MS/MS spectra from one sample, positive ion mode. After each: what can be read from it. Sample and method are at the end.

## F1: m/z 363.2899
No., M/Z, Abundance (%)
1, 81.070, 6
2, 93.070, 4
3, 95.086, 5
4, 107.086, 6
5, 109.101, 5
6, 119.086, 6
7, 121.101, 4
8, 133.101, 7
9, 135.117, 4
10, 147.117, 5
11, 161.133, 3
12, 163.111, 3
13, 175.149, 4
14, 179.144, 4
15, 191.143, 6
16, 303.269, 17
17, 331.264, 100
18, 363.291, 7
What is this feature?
Composition C23H39O3+; not identified further. RT = 682 s.
Peak assignments: 81.070: C6H9+; 93.070: C7H9+; 95.086: C7H11+; 107.086: C8H11+; 109.101: C8H13+; 119.086: C9H11+; 121.101: C9H13+; 133.101: C10H13+; 135.117: C10H15+; 147.117: C11H15+; 175.149: C13H19+ (loss of C10H20O3); 191.143: C13H19O+ (loss of C10H20O2); 303.269: C21H35O+ (loss of C2H4O2); 331.264: C22H35O2+ (loss of CH4O); 363.291: C23H39O3+ precursor

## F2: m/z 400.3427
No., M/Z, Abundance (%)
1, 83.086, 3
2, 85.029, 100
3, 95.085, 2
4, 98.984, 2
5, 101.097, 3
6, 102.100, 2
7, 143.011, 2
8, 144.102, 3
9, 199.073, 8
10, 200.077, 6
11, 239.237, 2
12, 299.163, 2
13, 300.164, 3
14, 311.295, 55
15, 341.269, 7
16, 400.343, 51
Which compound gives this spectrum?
Fragments are those of a acylcarnitine. Mass fits CAR 16:0, C23H45NO4, as [M+H]+. RT = 779 s.
Peak assignments: 85.029: C4H5O2+; 311.295: C20H39O2+ (loss of C3H7NO2); 341.269: C20H37O4+ (loss of C3H9N); 400.343: C23H46NO4+ precursor

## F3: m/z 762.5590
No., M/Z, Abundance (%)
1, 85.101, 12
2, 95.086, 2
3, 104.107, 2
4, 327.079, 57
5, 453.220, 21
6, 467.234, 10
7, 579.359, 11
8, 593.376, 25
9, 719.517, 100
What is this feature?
Unassigned. RT = 728 s

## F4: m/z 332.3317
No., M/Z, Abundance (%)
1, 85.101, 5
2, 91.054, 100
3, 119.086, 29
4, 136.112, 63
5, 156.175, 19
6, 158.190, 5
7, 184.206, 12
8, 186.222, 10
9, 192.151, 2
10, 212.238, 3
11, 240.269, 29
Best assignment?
Unassigned. RT = 683 s

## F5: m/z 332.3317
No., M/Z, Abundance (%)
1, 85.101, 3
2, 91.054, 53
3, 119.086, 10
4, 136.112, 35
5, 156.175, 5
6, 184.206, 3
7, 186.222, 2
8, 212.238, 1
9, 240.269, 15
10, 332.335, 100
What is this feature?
Not annotated. RT = 671 s

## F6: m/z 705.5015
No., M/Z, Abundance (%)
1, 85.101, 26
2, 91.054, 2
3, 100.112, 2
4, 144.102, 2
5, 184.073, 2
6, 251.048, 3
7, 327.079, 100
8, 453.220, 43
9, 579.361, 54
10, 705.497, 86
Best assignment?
No annotation. RT = 766 s

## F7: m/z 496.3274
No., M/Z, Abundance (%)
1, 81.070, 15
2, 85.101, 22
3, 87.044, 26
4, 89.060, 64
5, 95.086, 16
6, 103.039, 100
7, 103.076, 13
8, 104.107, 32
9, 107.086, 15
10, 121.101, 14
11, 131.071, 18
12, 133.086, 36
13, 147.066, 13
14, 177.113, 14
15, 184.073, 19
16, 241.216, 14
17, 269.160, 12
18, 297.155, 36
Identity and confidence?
Best ion formula, uncertain: C27H46NO7+. RT = 652 s.
Peak assignments: 81.070: C6H9+; 85.101: C6H13+; 87.044: C4H7O2+; 95.086: C7H11+; 103.039: C4H7O3+; 103.076: C5H11O2+; 104.107: C5H14NO+; 107.086: C8H11+; 121.101: C9H13+; 131.071: C6H11O3+; 147.066: C6H11O4+; 184.073: C9H12O4+•; 241.216: C15H29O2+; 269.160: C11H25O7+

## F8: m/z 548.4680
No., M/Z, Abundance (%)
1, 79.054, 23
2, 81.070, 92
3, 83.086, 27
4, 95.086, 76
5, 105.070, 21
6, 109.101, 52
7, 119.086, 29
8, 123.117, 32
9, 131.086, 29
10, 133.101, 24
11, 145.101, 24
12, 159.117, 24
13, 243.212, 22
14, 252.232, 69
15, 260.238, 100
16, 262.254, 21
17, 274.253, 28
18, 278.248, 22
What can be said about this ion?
Composition C34H62NO4+; not identified further. RT = 772 s.
Peak assignments: 79.054: C6H7+; 81.070: C6H9+; 83.086: C6H11+; 95.086: C7H11+; 105.070: C8H9+; 109.101: C8H13+; 119.086: C9H11+; 123.117: C9H15+; 131.086: C10H11+; 133.101: C10H13+; 145.101: C11H13+; 159.117: C12H15+; 243.212: C18H27+; 252.232: C16H30NO+; 260.238: C18H30N+; 262.254: C18H32N+; 274.253: C19H32N+; 278.248: C18H32NO+

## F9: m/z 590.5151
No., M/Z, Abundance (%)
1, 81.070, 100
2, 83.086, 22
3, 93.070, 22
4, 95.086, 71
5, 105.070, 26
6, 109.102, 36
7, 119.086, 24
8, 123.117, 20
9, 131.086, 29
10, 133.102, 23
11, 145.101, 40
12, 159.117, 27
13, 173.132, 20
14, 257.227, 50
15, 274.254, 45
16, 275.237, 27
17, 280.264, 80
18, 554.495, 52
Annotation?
Composition C37H68NO4+; not identified further. RT = 746 s.
Peak assignments: 81.070: C6H9+; 83.086: C6H11+; 93.070: C7H9+; 95.086: C7H11+; 105.070: C8H9+; 109.102: C8H13+; 119.086: C9H11+; 123.117: C9H15+; 131.086: C10H11+; 133.102: C10H13+; 145.101: C11H13+; 159.117: C12H15+; 173.132: C13H17+; 257.227: C19H29+; 274.254: C19H32N+; 275.237: C19H31O+; 280.264: C18H34NO+; 554.495: C37H64NO2+ (loss of 2 H2O)

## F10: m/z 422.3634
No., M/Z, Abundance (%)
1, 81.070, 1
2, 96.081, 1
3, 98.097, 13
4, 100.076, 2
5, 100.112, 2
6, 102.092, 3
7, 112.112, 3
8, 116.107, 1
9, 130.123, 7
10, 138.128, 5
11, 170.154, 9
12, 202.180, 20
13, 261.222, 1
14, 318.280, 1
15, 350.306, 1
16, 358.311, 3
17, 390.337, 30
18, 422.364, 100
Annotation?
C26H48NO3+; most likely C26H47NO3 as [M+H]+. No structure assigned. RT = 784 s.
Peak assignments: 81.070: C6H9+; 98.097: C6H12N+; 100.076: C5H10NO+; 100.112: C6H14N+; 102.092: C5H12NO+; 112.112: C7H14N+; 116.107: C6H14NO+; 130.123: C7H16NO+; 138.128: C9H16N+; 170.154: C10H20NO+; 202.180: C11H24NO2+; 318.280: C21H36NO+ (loss of C5H12O2); 358.311: C24H40NO+ (loss of C2H8O2); 390.337: C25H44NO2+ (loss of CH4O); 422.364: C26H48NO3+ precursor

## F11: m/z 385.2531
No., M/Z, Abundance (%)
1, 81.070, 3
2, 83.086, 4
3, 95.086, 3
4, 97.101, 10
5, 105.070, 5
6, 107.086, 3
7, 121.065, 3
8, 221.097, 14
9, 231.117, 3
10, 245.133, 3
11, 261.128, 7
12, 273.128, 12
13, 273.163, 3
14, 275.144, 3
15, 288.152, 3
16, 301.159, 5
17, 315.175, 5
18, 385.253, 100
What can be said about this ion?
Formula only (level 4): ion C28H33O+; adduct uncertain. RT = 707 s.
Peak assignments: 81.070: C6H9+; 83.086: C6H11+; 95.086: C7H11+; 97.101: C7H13+; 105.070: C8H9+; 107.086: C8H11+; 121.065: C8H9O+; 221.097: C16H13O+ (loss of C12H20); 231.117: C18H15+ (loss of C10H18O); 245.133: C19H17+ (loss of C9H16O); 261.128: C19H17O+ (loss of C9H16); 273.128: C20H17O+ (loss of C8H16); 273.163: C21H21+ (loss of C7H12O); 275.144: C20H19O+ (loss of C8H14); 288.152: C21H20O+•; 301.159: C22H21O+ (loss of C6H12); 315.175: C23H23O+ (loss of C5H10); 385.253: C28H33O+ precursor

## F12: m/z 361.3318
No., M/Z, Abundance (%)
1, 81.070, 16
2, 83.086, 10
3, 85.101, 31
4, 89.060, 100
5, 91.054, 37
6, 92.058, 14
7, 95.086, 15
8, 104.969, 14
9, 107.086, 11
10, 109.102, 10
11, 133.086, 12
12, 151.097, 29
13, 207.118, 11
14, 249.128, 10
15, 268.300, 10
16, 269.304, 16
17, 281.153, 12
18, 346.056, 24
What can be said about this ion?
C21H45O4+; most likely C21H44O4 as [M+H]+. No structure assigned. Class: Organooxygen compounds. RT = 700 s.
Candidates for C21H44O4 [M+H]+, with the chance of each: 0.47 2-[2-(2-pentadecoxyethoxy)ethoxy]ethanol, CCCCCCCCCCCCCCCOCCOCCOCCO; 0.53 something else
Peak assignments: 81.070: C6H9+; 83.086: C6H11+; 85.101: C6H13+; 91.054: C7H7+; 95.086: C7H11+; 107.086: C8H11+; 109.102: C8H13+; 151.097: C6H15O4+

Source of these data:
Source given for the study: environmental samples
Instrument: Q Exactive
Sample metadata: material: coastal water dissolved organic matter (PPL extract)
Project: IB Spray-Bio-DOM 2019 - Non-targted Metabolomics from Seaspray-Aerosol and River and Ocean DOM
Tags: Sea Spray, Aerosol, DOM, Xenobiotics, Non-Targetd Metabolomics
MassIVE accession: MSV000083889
